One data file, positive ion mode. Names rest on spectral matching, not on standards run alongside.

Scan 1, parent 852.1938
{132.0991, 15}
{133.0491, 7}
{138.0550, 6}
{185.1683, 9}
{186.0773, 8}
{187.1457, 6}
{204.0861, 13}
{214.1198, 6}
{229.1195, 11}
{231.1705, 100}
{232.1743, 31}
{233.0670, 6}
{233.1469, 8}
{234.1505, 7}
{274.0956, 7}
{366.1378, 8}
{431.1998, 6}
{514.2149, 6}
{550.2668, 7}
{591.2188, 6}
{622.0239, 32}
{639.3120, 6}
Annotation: No annotation. Elutes at 2.2 min.

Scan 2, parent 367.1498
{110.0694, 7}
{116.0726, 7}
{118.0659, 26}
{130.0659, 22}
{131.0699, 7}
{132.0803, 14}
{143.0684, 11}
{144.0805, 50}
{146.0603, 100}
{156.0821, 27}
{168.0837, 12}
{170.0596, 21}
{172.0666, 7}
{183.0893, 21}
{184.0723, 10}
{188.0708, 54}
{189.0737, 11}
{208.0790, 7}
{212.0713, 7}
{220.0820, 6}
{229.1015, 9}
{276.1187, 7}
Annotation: Formula C17H22N2O7, ion [M+H]+. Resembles 1-beta-D-Glucopyranosyl-L-tryptophan (C1(O)C(CO)OC(n2cc(CC(N)C(=O)O)c3ccccc32)C(O)C1O) but not peak for peak; possibly an isomer. Elutes at 2.3 min.
Peaks: m/z 118.0659 C8H8N+; m/z 130.0659 C9H8N+; m/z 132.0803 C9H10N+; m/z 144.0805 C10H10N+; m/z 146.0603 C9H8NO+; m/z 170.0596 C11H8NO+; m/z 183.0893 C9H13NO3+•; m/z 184.0723 C9H12O4+•; m/z 188.0708 C11H10NO2+; m/z 220.0820 C8H14NO6+

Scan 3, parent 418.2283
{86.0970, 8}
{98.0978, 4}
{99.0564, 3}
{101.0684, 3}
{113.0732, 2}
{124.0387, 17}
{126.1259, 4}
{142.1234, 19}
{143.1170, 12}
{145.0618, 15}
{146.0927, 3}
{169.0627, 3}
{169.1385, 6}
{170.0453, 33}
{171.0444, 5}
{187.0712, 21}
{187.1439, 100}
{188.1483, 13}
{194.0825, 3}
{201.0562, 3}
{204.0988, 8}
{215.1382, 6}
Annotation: Ion C17H32N5O7+, likely [M+H]+ of C17H31N5O7; structure open. Elutes at 2.4 min.
Peaks: m/z 86.0970 C5H12N+; m/z 124.0387 C6H6NO2+; m/z 142.1234 C8H16NO+; m/z 145.0618 C5H9N2O3+; m/z 171.0444 C11H7O2+; m/z 187.0712 C7H11N2O4+; m/z 187.1439 C9H19N2O2+; m/z 204.0988 C7H14N3O4+; m/z 215.1382 C10H19N2O3+
Candidates for C17H31N5O7 [M+H]+, with the chance of each: CCC(C)C(NC(=O)C(N)C(C)O)C(=O)NC(CC(N)=O)C(=O)NC(C)C(=O)O (in silico) (4%); CC(C)CC(NC(=O)C(N)C(C)O)C(=O)NC(CC(N)=O)C(=O)NC(C)C(=O)O (in silico) (4%); CC(C)CC(N)C(=O)NC(C(=O)NC(CC(N)=O)C(=O)NC(C)C(=O)O)C(C)O (in silico) (3%); something else (89%)

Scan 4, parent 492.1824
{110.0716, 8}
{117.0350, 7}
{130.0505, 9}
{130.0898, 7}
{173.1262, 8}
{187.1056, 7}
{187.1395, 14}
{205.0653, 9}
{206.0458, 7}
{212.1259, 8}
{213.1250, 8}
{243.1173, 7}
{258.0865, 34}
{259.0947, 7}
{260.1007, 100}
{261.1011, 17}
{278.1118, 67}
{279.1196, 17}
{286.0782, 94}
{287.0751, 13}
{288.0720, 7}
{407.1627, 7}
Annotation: Ion formula C20H26N7O8+; adduct and structure open. This ion alone may not settle the call. Elutes at 2.6 min.
Peaks: m/z 110.0716 C5H8N3+; m/z 130.0505 C5H8NO3+; m/z 205.0653 C15H9O+; m/z 212.1259 C7H14N7O+; m/z 259.0947 C11H11N6O2+; m/z 286.0782 C9H12N5O6+

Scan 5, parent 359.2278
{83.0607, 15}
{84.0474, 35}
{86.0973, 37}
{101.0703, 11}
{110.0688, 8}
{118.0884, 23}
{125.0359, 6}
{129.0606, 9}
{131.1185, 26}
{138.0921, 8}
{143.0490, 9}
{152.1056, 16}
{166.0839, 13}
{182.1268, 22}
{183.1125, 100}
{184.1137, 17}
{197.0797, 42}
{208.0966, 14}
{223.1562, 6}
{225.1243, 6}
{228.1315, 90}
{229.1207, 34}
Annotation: Ion C16H31N4O5+, likely [M+H]+ of C16H30N4O5; structure open. Elutes at 3.1 min.
Peaks: m/z 83.0607 C4H7N2+; m/z 86.0973 C5H12N+; m/z 101.0703 C4H9N2O+; m/z 131.1185 C6H15N2O+; m/z 138.0921 C8H12NO+; m/z 143.0490 C10H7O+; m/z 152.1056 C7H12N4+•; m/z 183.1125 C9H15N2O2+; m/z 197.0797 C8H11N3O3+•; m/z 223.1562 C11H19N4O+; m/z 225.1243 C11H17N2O3+; m/z 229.1207 C13H15N3O+•
Candidates for C16H30N4O5 [M+H]+, with the chance of each: Ile-Gln-Val, CCC(C)C(N)C(=O)NC(CCC(N)=O)C(=O)NC(C(=O)O)C(C)C (18%); Leu-Gln-Val, CC(C)CC(N)C(=O)NC(CCC(N)=O)C(=O)NC(C(=O)O)C(C)C (9%); something else (73%)

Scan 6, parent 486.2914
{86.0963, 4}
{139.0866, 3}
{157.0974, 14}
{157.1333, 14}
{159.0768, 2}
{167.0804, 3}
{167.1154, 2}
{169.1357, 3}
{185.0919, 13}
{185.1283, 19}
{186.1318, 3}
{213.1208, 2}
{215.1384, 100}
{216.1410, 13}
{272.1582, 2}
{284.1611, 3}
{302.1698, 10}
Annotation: Ion C22H40N5O7+, likely [M+H]+ of C22H39N5O7; structure open. Class: Polypeptides. Elutes at 3.1 min.
Peaks: m/z 157.0974 C7H13N2O2+; m/z 157.1333 C8H17N2O+; m/z 185.0919 C8H13N2O3+; m/z 185.1283 C9H17N2O2+; m/z 215.1384 C10H19N2O3+; m/z 302.1698 C13H24N3O5+
Candidates for C22H39N5O7 [M+H]+, with the chance of each: CC(C)CC(N)C(=O)NC(C)C(=O)NC(CO)C(=O)N1CCCC1C(=O)NC(C(=O)O)C(C)C (in silico) (9%); CC(C)CC(NC(=O)C(C)N)C(=O)NC(CO)C(=O)N1CCCC1C(=O)NC(C(=O)O)C(C)C (in silico) (3%); something else (88%)

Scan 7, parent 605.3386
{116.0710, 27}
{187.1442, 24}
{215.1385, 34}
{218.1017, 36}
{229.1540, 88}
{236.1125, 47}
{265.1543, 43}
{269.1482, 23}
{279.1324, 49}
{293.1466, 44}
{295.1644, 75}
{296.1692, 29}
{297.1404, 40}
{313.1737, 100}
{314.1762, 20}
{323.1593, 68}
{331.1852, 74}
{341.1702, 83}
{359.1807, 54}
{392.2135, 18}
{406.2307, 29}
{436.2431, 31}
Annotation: Ion C27H49N4O11+, likely [M+H]+ of C27H48N4O11; structure open. Class: Carboxylic acids and derivatives. Elutes at 3.4 min.
Peaks: m/z 116.0710 C5H10NO2+; m/z 187.1442 C9H19N2O2+; m/z 215.1385 C10H19N2O3+; m/z 218.1017 C9H16NO5+; m/z 229.1540 C11H21N2O3+; m/z 236.1125 C9H18NO6+; m/z 265.1543 C14H21N2O3+; m/z 293.1466 C10H21N4O6+; m/z 295.1644 C15H23N2O4+; m/z 297.1404 C9H21N4O7+; m/z 323.1593 C16H23N2O5+; m/z 331.1852 C15H27N2O6+; m/z 341.1702 C16H25N2O6+; m/z 359.1807 C16H27N2O7+

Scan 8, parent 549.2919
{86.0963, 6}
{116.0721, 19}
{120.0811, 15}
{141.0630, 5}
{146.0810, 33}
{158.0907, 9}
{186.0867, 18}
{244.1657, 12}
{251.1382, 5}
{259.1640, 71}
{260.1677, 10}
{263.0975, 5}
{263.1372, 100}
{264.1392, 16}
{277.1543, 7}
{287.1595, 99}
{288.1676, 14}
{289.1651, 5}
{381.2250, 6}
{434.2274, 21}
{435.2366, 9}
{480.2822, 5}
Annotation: Ion C27H41N4O8+, likely [M+H]+ of C27H40N4O8; structure open. Elutes at 3.7 min.
Peaks: m/z 86.0963 C5H12N+; m/z 120.0811 C8H10N+; m/z 146.0810 C6H12NO3+; m/z 186.0867 C7H12N3O3+; m/z 244.1657 C11H22N3O3+; m/z 251.1382 C13H19N2O3+; m/z 263.0975 C8H15N4O6+; m/z 277.1543 C15H21N2O3+; m/z 287.1595 C13H23N2O5+; m/z 381.2250 C16H33N2O8+; m/z 434.2274 C22H32N3O6+

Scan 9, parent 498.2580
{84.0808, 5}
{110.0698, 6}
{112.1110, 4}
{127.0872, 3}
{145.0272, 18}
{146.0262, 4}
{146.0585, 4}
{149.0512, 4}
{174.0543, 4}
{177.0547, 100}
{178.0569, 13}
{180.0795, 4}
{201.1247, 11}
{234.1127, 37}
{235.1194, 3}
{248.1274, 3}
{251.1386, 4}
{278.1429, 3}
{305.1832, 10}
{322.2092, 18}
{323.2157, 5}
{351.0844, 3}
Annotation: Ion C27H36N3O6+, likely [M+H]+ of C27H35N3O6; structure open. Elutes at 3.9 min.
Peaks: m/z 84.0808 C5H10N+; m/z 177.0547 C10H9O3+; m/z 234.1127 C13H16NO3+
Candidates for C27H35N3O6 [M+H]+, with the chance of each: Di-feruloyl-spermidine, COc1cc(C=CC(=O)NCCCCNCCCNC(=O)C=Cc2ccc(O)c(OC)c2)ccc1O (12%); COc1cc(C=CC(=O)NCCCN(CCCCN)C(=O)C=Cc2ccc(O)c(OC)c2)ccc1O (8%); something else (80%)

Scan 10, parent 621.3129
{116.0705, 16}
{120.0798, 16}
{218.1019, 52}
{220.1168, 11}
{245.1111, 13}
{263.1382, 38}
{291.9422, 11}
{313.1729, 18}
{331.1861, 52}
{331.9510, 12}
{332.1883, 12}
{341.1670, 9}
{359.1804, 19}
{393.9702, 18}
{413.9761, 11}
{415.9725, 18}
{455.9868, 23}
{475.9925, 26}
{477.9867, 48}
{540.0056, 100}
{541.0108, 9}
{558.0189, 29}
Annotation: Not annotated. Elutes at 4.0 min.

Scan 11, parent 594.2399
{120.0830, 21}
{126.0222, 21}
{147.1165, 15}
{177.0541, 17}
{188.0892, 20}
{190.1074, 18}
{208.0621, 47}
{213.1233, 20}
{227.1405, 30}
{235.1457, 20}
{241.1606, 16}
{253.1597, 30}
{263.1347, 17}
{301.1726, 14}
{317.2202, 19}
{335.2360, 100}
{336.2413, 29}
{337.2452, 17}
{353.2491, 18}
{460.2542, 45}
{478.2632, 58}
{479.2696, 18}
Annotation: Ion formula C26H44NO10S2+; adduct and structure open. Elutes at 4.1 min.
Peaks: m/z 126.0222 C2H8NO3S+; m/z 147.1165 C11H15+; m/z 177.0541 C10H9O3+; m/z 190.1074 C8H16NO4+; m/z 253.1597 C18H21O+; m/z 263.1347 C15H21NOS+•; m/z 335.2360 C24H31O+; m/z 353.2491 C24H33O2+; m/z 478.2632 C22H40NO10+
Candidates for C26H43NO10S2 [M+H]+, with the chance of each: Taurocholenate sulfate, CC(C=CC(=O)NCCS(=O)(=O)O)C1CCC2C3C(O)CC4CC(OS(=O)(=O)O)CCC4(C)C3CC(O)C12C (6%); CC(CCC(=O)NCCS(=O)(=O)O)C1CCC2C3C(O)C=C4CC(OS(=O)(=O)O)CCC4(C)C3CC(O)C12C (6%); something else (88%)

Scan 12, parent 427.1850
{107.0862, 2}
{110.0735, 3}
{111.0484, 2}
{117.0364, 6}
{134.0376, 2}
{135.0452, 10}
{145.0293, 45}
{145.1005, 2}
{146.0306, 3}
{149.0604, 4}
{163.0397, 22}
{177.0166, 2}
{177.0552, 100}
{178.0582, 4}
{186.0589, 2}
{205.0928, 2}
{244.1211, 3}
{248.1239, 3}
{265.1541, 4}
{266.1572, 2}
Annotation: Ion C23H27N2O6+, likely [M+H]+ of C23H26N2O6; structure open. Elutes at 4.1 min.
Peaks: m/z 145.0293 C9H5O2+; m/z 163.0397 C9H7O3+; m/z 177.0552 C10H9O3+
Candidates for C23H26N2O6 [M+H]+, with the chance of each: COc1cc(C=CC(=O)NCCCCNC(=O)C=Cc2ccc(O)c(O)c2)ccc1O (in silico) (20%); something else (80%)

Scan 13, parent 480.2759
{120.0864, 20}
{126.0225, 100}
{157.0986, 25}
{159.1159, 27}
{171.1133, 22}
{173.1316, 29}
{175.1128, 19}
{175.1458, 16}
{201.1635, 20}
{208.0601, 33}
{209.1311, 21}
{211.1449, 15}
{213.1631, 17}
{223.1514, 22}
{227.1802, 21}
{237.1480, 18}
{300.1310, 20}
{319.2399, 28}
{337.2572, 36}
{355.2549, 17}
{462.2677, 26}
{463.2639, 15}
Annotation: Ion formula C26H42NO5S+; adduct and structure open. Elutes at 4.2 min.
Peaks: m/z 126.0225 C2H8NO3S+; m/z 173.1316 C13H17+; m/z 175.1128 C12H15O+; m/z 201.1635 C15H21+; m/z 208.0601 C10H10NO4+; m/z 213.1631 C16H21+; m/z 223.1514 C14H23S+; m/z 227.1802 C17H23+; m/z 237.1480 C14H21O3+; m/z 337.2572 C21H37OS+; m/z 462.2677 C26H40NO4S+

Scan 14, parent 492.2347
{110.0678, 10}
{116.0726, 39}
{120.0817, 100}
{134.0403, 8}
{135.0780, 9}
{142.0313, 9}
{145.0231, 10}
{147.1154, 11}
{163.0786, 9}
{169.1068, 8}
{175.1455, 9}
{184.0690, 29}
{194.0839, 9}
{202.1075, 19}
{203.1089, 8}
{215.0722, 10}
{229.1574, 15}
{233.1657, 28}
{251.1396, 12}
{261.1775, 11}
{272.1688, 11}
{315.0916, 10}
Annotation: Unknown. Elutes at 4.3 min.

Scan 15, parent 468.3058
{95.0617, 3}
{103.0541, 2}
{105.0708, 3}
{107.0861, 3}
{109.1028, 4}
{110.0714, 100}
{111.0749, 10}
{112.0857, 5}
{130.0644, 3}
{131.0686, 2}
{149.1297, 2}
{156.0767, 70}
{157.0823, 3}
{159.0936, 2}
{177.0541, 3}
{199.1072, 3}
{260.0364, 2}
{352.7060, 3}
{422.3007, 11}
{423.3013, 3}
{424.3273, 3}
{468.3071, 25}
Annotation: Ion C24H42N3O6+, likely [M+H]+ of C24H41N3O6; structure open. Elutes at 4.5 min.
Peaks: m/z 110.0714 C5H8N3+; m/z 156.0767 C6H10N3O2+; m/z 422.3007 C23H40N3O4+; m/z 468.3071 precursor

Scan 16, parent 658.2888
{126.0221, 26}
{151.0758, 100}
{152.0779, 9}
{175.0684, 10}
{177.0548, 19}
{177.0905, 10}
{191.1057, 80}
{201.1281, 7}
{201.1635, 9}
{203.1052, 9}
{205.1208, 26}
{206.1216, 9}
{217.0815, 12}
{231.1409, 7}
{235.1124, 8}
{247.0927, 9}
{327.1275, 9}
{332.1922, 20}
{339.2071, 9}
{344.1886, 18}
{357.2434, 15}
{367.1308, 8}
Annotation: Formula C33H36FN9O5 ([M+H]+), rings plus double bonds: 20. No structure assigned. Elutes at 4.8 min.
Peaks: m/z 177.0548 C10H9O3+; m/z 201.1635 C15H21+; m/z 203.1052 C6H12FN6O+; m/z 205.1208 C6H14FN6O+; m/z 332.1922 C13H26N5O5+

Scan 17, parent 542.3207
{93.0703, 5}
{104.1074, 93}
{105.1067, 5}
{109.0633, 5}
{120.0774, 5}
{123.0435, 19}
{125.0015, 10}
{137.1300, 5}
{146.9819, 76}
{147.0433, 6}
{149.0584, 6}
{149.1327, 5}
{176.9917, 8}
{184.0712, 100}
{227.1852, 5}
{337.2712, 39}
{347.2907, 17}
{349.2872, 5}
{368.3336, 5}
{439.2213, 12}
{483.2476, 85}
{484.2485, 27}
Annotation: Ion formula C26H50NNaO7P+; adduct and structure open. Elutes at 6.5 min.
Peaks: m/z 93.0703 C7H9+; m/z 104.1074 C5H14NO+; m/z 109.0633 C5H10NaO+; m/z 123.0435 C7H7O2+; m/z 146.9819 C2H5NaO4P+; m/z 147.0433 C9H7O2+; m/z 149.0584 C7H10NaO2+; m/z 149.1327 C11H17+; m/z 176.9917 C3H7NaO5P+; m/z 337.2712 C19H38NaO3+; m/z 347.2907 C21H40NaO2+; m/z 439.2213 C21H37NaO6P+; m/z 483.2476 C23H41NaO7P+

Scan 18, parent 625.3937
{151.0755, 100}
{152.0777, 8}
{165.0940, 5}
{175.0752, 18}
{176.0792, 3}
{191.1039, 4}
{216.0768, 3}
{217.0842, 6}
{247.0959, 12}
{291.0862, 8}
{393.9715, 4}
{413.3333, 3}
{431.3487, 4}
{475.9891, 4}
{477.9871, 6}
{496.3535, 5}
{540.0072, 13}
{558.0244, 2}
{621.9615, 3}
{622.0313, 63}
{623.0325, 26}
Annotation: Ion C34H57O10+, likely [M+H]+ of C34H56O10; structure open. Class: Prenol lipids. Elutes at 6.5 min.
Peaks: m/z 151.0755 C9H11O2+; m/z 175.0752 C11H11O2+; m/z 247.0959 C14H15O4+; m/z 291.0862 C15H15O6+

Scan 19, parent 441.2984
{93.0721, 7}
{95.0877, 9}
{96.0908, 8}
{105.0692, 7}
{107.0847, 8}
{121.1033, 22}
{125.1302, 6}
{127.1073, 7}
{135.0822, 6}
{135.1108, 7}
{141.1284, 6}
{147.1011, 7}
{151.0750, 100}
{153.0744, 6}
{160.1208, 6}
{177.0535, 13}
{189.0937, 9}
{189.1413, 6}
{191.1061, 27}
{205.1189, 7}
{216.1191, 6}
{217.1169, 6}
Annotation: Ion formula C28H41O4+; adduct and structure open. Elutes at 6.6 min.
Peaks: m/z 105.0692 C8H9+; m/z 107.0847 C8H11+; m/z 141.1284 C9H17O+; m/z 147.1011 C7H15O3+; m/z 151.0750 C9H11O2+; m/z 191.1061 C12H15O2+
Candidates for C28H40O4 [M+H]+, with the chance of each: 13'-carboxy-gamma-tocotrienol, CC(=CCCC(C)=CCCC1(C)CCc2cc(O)c(C)c(C)c2O1)CCC=C(C)C(=O)O (7%); CC(=CCCC(C)=CCCC1(C)CCc2c(C)c(O)cc(C)c2O1)CCC=C(C)C(=O)O (4%); something else (89%)

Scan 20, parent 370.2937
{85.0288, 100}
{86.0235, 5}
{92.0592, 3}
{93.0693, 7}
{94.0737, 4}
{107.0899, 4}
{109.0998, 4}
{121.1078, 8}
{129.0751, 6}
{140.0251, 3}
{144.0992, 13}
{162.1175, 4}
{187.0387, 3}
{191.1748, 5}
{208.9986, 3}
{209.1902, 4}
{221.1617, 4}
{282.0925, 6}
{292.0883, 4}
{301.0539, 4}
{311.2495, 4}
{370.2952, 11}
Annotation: Ion formula C21H40NO4+; adduct and structure open. Elutes at 6.9 min.
Peaks: m/z 85.0288 C4H5O2+; m/z 86.0235 C3H4NO2+; m/z 93.0693 C7H9+; m/z 370.2952 precursor

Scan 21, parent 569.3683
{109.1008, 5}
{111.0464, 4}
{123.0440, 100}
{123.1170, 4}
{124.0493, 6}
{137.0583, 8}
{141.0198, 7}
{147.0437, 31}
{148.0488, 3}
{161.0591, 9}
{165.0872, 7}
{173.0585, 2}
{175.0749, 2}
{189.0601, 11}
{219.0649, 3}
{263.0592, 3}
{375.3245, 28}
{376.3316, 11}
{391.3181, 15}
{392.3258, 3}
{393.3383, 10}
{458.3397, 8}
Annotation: Ion C31H53O9+, likely [M+H]+ of C31H52O9; structure open. Elutes at 7.1 min.
Peaks: m/z 109.1008 C8H13+; m/z 123.0440 C7H7O2+; m/z 147.0437 C9H7O2+; m/z 161.0591 C10H9O2+; m/z 375.3245 C25H43O2+; m/z 393.3383 C25H45O3+

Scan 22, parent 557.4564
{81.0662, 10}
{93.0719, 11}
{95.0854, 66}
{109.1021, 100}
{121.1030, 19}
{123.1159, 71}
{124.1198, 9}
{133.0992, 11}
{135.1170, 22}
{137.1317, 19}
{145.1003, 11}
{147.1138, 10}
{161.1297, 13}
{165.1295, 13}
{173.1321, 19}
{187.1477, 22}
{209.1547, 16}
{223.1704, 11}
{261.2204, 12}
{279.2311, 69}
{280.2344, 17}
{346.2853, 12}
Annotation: Ion formula C36H61O4+; adduct and structure open. Elutes at 7.9 min.
Peaks: m/z 95.0854 C7H11+; m/z 109.1021 C8H13+; m/z 123.1159 C9H15+; m/z 135.1170 C10H15+; m/z 137.1317 C10H17+; m/z 145.1003 C11H13+; m/z 173.1321 C13H17+; m/z 187.1477 C14H19+; m/z 209.1547 C13H21O2+; m/z 223.1704 C14H23O2+; m/z 261.2204 C18H29O+; m/z 279.2311 C18H31O2+; m/z 346.2853 C23H38O2+•

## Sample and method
Organism or sample type: Mus musculus
Instrument: maXis
This injection: extract: methanol-water (7:3); method: C18 reverse phase, ESI positive, maXis Impact HD; material: caecum; health: healthy; background: antibiotic treated (ampicillin, vancomycin, neomycin, metronidazole); treatment: gavage of Taurocholic acid
Dataset: Antibiotic Mice All Tissue
